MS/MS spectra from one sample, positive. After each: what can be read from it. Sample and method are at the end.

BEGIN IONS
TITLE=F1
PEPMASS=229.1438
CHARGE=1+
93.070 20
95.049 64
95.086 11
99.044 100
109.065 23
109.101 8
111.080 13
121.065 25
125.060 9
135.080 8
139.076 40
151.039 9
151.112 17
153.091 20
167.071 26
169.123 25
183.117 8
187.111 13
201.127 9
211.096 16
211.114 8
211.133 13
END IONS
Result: Composition C12H21O4+; not identified further. May be an in-source fragment. Estimated probability 0.99. RT 2.3 min.
Assigned peaks: 211.133: C12H19O3+ (loss of H2O); 169.123: C10H17O2+ (loss of C2H4O2); 167.071: C9H11O3+ (loss of C3H10O); 153.091: C9H13O2+ (loss of C3H8O2); 151.112: C10H15O+ (loss of C2H6O3); 139.076: C8H11O2+ (loss of C4H10O2); 135.080: C9H11O+ (loss of C3H10O3); 125.060: C7H9O2+; 121.065: C8H9O+; 111.080: C7H11O+; 109.101: C8H13+; 109.065: C7H9O+; 99.044: C5H7O2+; 95.086: C7H11+; 95.049: C6H7O+; 93.070: C7H9+

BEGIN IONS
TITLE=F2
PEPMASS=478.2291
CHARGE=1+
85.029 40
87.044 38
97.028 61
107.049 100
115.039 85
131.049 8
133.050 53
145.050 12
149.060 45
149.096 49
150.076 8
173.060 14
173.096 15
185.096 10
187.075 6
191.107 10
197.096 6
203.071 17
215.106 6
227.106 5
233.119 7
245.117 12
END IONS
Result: [M+NH4]+ of C21H32O11; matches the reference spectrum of C(Cc1ccc(O)cc1)C(C)OC1OC(COC2OCC(O)(CO)C2O)C(O)C(O)C1O. A positional isomer or stereoisomer could give the same spectrum. RT 2.3 min.
Assigned peaks: 245.117: C15H17O3+; 215.106: C14H15O2+; 203.071: C12H11O3+; 197.096: C14H13O+; 191.107: C12H15O2+; 187.075: C12H11O2+; 185.096: C13H13O+; 173.096: C12H13O+; 173.060: C11H9O2+; 150.076: C5H12NO4+; 149.096: C10H13O+; 149.060: C9H9O2+; 145.050: C6H9O4+; 133.050: C5H9O4+; 131.049: C9H7O+; 115.039: C5H7O3+; 107.049: C7H7O+; 97.028: C5H5O2+; 87.044: C4H7O2+; 85.029: C4H5O2+

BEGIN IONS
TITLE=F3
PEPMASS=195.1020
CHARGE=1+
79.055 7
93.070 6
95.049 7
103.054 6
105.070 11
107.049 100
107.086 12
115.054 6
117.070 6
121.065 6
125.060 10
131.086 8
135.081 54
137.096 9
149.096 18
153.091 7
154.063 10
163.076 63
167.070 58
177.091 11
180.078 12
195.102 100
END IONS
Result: Composition C11H15O3+; not identified further. Estimated probability 1.00. RT 2.3 min.
Assigned peaks: 195.102: C11H15O3+ precursor; 180.078: C10H12O3+•; 177.091: C11H13O2+ (loss of H2O); 167.070: C9H11O3+ (loss of C2H4); 163.076: C10H11O2+ (loss of CH4O); 153.091: C9H13O2+ (loss of C2H2O); 149.096: C10H13O+ (loss of CH2O2); 137.096: C9H13O+ (loss of C2H2O2); 135.081: C9H11O+ (loss of C2H4O2); 131.086: C10H11+ (loss of CH2O2 + H2O); 125.060: C7H9O2+ (loss of C4H6O); 121.065: C8H9O+ (loss of C3H6O2); 117.070: C9H9+ (loss of C2H6O3); 115.054: C9H7+ (loss of C2H8O3); 107.086: C8H11+ (loss of C3H4O3); 107.049: C7H7O+ (loss of C4H8O2); 105.070: C8H9+ (loss of C3H6O3); 103.054: C8H7+ (loss of C3H8O3); 95.049: C6H7O+; 93.070: C7H9+; 79.055: C6H7+

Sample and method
Study organism: Homo sapiens
Acquired on: Q Exactive
Preparation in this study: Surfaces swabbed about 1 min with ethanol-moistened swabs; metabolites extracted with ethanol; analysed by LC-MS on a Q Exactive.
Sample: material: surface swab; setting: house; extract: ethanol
Project: Homechem LCMS data
Keywords: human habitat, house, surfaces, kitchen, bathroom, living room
